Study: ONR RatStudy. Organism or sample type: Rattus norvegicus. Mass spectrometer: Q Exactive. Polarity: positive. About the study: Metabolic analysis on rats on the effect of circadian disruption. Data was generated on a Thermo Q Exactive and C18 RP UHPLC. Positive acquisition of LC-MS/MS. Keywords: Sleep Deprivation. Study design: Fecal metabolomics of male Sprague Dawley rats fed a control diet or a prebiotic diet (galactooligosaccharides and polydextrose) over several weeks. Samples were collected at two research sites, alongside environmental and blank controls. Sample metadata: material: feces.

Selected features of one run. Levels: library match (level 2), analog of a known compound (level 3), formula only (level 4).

Spectrum(Spectrum=1, PrecursorMz=243.1938, ChargeState="1+", RetentionTimeS=296, x=[71.0858, 81.0700, 93.0699, 95.0855, 99.0804, 105.0699, 107.0856, 109.1012, 119.0856, 121.1011, 133.1011, 135.1168, 147.1168, 149.1325, 161.1325, 173.1324, 187.1482, 201.1636], intensity=[71, 100, 33, 87, 66, 26, 40, 54, 27, 40, 51, 59, 70, 55, 43, 28, 57, 29], ann=["C5H11+", "C6H9+", "C7H9+", "C7H11+", "C6H11O+", "C8H9+", "C8H11+", "C8H13+", "C9H11+", "", "C10H13+", "", "C11H15+ (loss of C3H12O3)", "C11H17+ (loss of C3H10O3)", "C12H17+ (loss of C2H10O3)", "C13H17+ (loss of CH10O3)", "", ""])
Likely formula C14H26O3 ([M+H]+, ion C14H27O3+). (p = 0.82)

Spectrum(Spectrum=2, PrecursorMz=263.1984, ChargeState="1+", RetentionTimeS=296, x=[55.0547, 81.0700, 83.0855, 93.0699, 95.0855, 107.0855, 109.1012, 119.0856, 121.1011, 123.1168, 133.1012, 135.1168, 147.1168, 149.1326, 203.1797, 207.1380, 245.1900, 263.2003], intensity=[10, 16, 13, 17, 28, 31, 32, 12, 56, 18, 15, 26, 14, 32, 9, 9, 11, 100], ann=["C4H7+", "C6H9+", "C6H11+", "C7H9+", "C7H11+", "C8H11+", "C8H13+", "C9H11+", "", "C9H15+", "C10H13+", "C10H15+", "C11H15+", "C11H17+", "C15H23+ (loss of C2H4O2)", "C13H19O2+ (loss of C4H8)", "C17H25O+ (loss of H2O)", "C17H27O2+ precursor"])
The ion is C17H27O2+. (p = 1.00)

Spectrum(Spectrum=3, PrecursorMz=802.6164, ChargeState="1+", RetentionTimeS=297, x=[135.1167, 195.1378, 215.1795, 221.1536, 243.2104, 321.2572, 339.2680, 355.2632, 356.2664, 357.2787, 358.2820, 373.2736, 374.2770, 375.2886, 408.3105, 409.3138, 410.3252, 413.2660], intensity=[5, 5, 7, 5, 4, 4, 12, 7, 8, 100, 23, 4, 4, 8, 4, 5, 7, 9], ann=["C10H15+", "C12H19O2+", "C16H23+", "C14H21O2+", "C18H27+", "C24H33+", "C24H35O+", "C24H35O2+", "", "C24H37O2+", "", "C24H37O3+", "", "C24H39O3+", "C24H42NO4+", "C21H45O7+", "C24H44NO4+", "C26H37O4+"])
The ion is C48H84NO8+. This ion alone may not settle the call. (p = 0.98)

Spectrum(Spectrum=4, PrecursorMz=408.3107, ChargeState="1+", RetentionTimeS=298, x=[107.0855, 121.1012, 147.1167, 159.1169, 199.1478, 211.1481, 213.1638, 227.1794, 241.1590, 285.2206, 319.2417, 337.2522, 338.2556, 355.2633, 356.2666, 373.2738, 374.2771, 408.3107], intensity=[4, 4, 4, 5, 3, 3, 8, 4, 3, 4, 10, 44, 13, 100, 29, 35, 11, 8], ann=["", "", "", "C12H15+", "", "", "C16H21+", "", "", "", "C24H31+ (loss of H11NO4)", "C24H33O+ (loss of H9NO3)", "", "C24H35O2+ (loss of 2 H2O + NH3)", "", "C24H37O3+ (loss of H2O + NH3)", "", "C24H42NO4+ precursor"])
The ion is C24H42NO4+. (p = 1.00)

Spectrum(Spectrum=5, PrecursorMz=468.3700, ChargeState="1+", RetentionTimeS=300, x=[81.0700, 95.0855, 97.1012, 107.0855, 109.1012, 133.1011, 145.1011, 147.1168, 159.1169, 161.1325, 213.1638, 227.1794, 241.1948, 255.2102, 397.3102, 398.3134, 415.3205, 416.3239], intensity=[7, 7, 5, 7, 7, 6, 11, 7, 10, 5, 8, 7, 6, 5, 100, 31, 38, 12], ann=["C6H9+", "C7H11+", "C7H13+", "C8H11+", "C8H13+", "C10H13+", "C11H13+", "C11H15+", "C12H15+", "C12H17+", "C16H21+", "C17H23+", "C18H25+", "C19H27+", "C27H41O2+ (loss of H9NO3)", "", "C27H43O3+ (loss of 2 H2O + NH3)", ""])
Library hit: trihydroxycholestanoic acid; C27H46O5; [M+NH4]+; CC(CCCC(C)C1CCC2C3C(O)CC4CC(O)CCC4(C)C3CC(O)C12C)C(=O)O.

Spectrum(Spectrum=6, PrecursorMz=425.3401, ChargeState="1+", RetentionTimeS=300, x=[69.0702, 81.0701, 95.0855, 107.0855, 109.1012, 121.1013, 123.1167, 133.1010, 135.1168, 145.1013, 147.1169, 149.0961, 150.0998, 159.1169, 175.1120, 189.1273, 287.2004, 425.3431], intensity=[21, 24, 29, 16, 26, 16, 12, 12, 12, 14, 15, 100, 11, 22, 11, 44, 13, 33], ann=["C5H9+", "C6H9+", "C7H11+", "C8H11+", "C8H13+", "", "C9H15+", "C10H13+", "C10H15+", "C11H13+", "C11H15+", "C10H13O+", "", "C12H15+", "C12H15O+", "C13H17O+", "C19H27O2+", "C29H45O2+ precursor"])
The ion is C29H45O2+. (p = 1.00)

Spectrum(Spectrum=7, PrecursorMz=431.3166, ChargeState="1+", RetentionTimeS=301, x=[81.0700, 93.0700, 95.0855, 107.0855, 109.1012, 119.0855, 121.1012, 135.0805, 135.1168, 147.1169, 149.1325, 159.1169, 165.0910, 175.1118, 395.2921, 413.3048, 414.3088, 431.3158], intensity=[22, 14, 32, 19, 25, 31, 15, 15, 16, 12, 13, 13, 39, 17, 15, 35, 13, 100], ann=["C6H9+", "C7H9+", "C7H11+", "C8H11+", "C8H13+", "C9H11+", "", "C9H11O+", "C10H15+", "C11H15+", "C11H17+", "C12H15+", "", "C12H15O+", "C27H39O2+ (loss of 2 H2O)", "C27H41O3+ (loss of H2O)", "", "C27H43O4+ precursor"])
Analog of Ergosterol peroxide (CC(C)C(C)C=CC(C)C1CCC2C1(C)CCC1C23C=CC2(CC(O)CCC12C)OO3); mass difference +1.9793, +O -CH2. So [M+H]+ of C27H42O4. The link is tentative.

Spectrum(Spectrum=8, PrecursorMz=427.3200, ChargeState="1+", RetentionTimeS=302, x=[81.0700, 95.0855, 107.0855, 109.1012, 119.0855, 121.1011, 133.1012, 135.1168, 145.1011, 147.1167, 149.0961, 150.0994, 155.1066, 159.1170, 161.1326, 253.1949, 255.2104, 409.3092], intensity=[8, 9, 6, 11, 4, 5, 4, 5, 4, 5, 100, 10, 4, 5, 4, 5, 8, 11], ann=["C6H9+", "C7H11+", "C8H11+", "C8H13+", "", "", "", "C10H15+", "C11H13+", "C11H15+", "C10H13O+", "", "", "C12H15+", "C12H17+", "C19H25+", "C19H27+", "C28H41O2+ (loss of H2O)"])
The ion is C28H43O3+. (p = 1.00)

Spectrum(Spectrum=9, PrecursorMz=313.2365, ChargeState="1+", RetentionTimeS=303, x=[67.0546, 69.0702, 71.0858, 81.0700, 83.0856, 93.0699, 95.0855, 99.0804, 107.0855, 109.1011, 121.1011, 137.0961, 151.1117, 185.0960, 277.2157, 278.2190, 295.2260, 296.2293], intensity=[8, 7, 13, 10, 5, 9, 13, 10, 6, 8, 8, 6, 11, 14, 50, 11, 100, 23], ann=["C5H7+", "C5H9+", "C5H11+", "C6H9+", "C6H11+", "C7H9+", "C7H11+", "C6H11O+", "C8H11+", "C8H13+", "", "C9H13O+", "C10H15O+", "", "C18H29O2+ (loss of 2 H2O)", "", "C18H31O3+ (loss of H2O)", ""])
Likely formula C18H32O4 ([M+H]+, ion C18H33O4+). (p = 0.81)

Spectrum(Spectrum=10, PrecursorMz=323.2574, ChargeState="1+", RetentionTimeS=303, x=[69.0702, 81.0700, 83.0857, 95.0855, 99.0804, 109.1012, 121.1012, 135.1167, 149.1325, 163.1481, 177.1637, 181.1223, 259.2417, 277.2521, 278.2555, 287.2364, 305.2467, 323.2572], intensity=[85, 49, 33, 64, 33, 41, 30, 77, 81, 32, 23, 27, 26, 100, 25, 22, 41, 28], ann=["C5H9+", "C6H9+", "C6H11+", "C7H11+", "C6H11O+", "C8H13+", "", "C10H15+", "C11H17+", "C12H19+", "C13H21+", "C11H17O2+", "C19H31+ (loss of CH2O2 + H2O)", "C19H33O+ (loss of CH2O2)", "", "C20H31O+ (loss of 2 H2O)", "C20H33O2+ (loss of H2O)", "C20H35O3+ precursor"])
Likely formula C20H34O3 ([M+H]+, ion C20H35O3+). Class: Prenol lipids. (p = 0.87).
Candidates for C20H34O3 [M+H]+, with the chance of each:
- Imbricatolic Acid, C=C1CCC2C(C)(C(=O)O)CCCC2(C)C1CCC(C)CCO, p=0.13
- something else, p=0.87

Spectrum(Spectrum=11, PrecursorMz=399.3250, ChargeState="1+", RetentionTimeS=306, x=[81.0700, 95.0855, 97.1012, 107.0855, 109.1012, 119.0855, 121.1011, 133.1011, 135.1167, 147.1167, 149.1325, 161.1325, 175.1481, 189.1637, 215.1796, 257.2261, 263.2003, 399.3260], intensity=[35, 42, 29, 24, 37, 19, 32, 21, 38, 43, 22, 36, 27, 26, 22, 53, 28, 100], ann=["C6H9+", "C7H11+", "C7H13+", "C8H11+", "C8H13+", "C9H11+", "", "C10H13+", "C10H15+", "C11H15+", "C11H17+", "C12H17+", "C13H19+", "C14H21+", "C16H23+", "C19H29+", "C17H27O2+", "C27H43O2+ precursor"])
The ion is C27H43O2+. (p = 1.00)

Spectrum(Spectrum=12, PrecursorMz=389.3061, ChargeState="1+", RetentionTimeS=306, x=[81.0700, 93.0698, 95.0855, 107.0855, 109.1011, 115.0753, 121.1010, 133.1010, 135.1167, 147.1167, 149.1324, 161.1324, 175.1479, 189.1637, 215.1794, 235.1690, 371.2944, 372.2979], intensity=[49, 15, 25, 21, 20, 21, 21, 21, 34, 24, 20, 53, 27, 17, 16, 23, 100, 30], ann=["C6H9+", "C7H9+", "C7H11+", "C8H11+", "C8H13+", "C6H11O2+", "", "C10H13+", "C10H15+", "C11H15+", "C11H17+", "C12H17+", "C13H19+", "C14H21+", "C16H23+", "C15H23O2+", "C25H39O2+ (loss of H2O)", ""])
The ion is C25H41O3+. (p = 1.00)
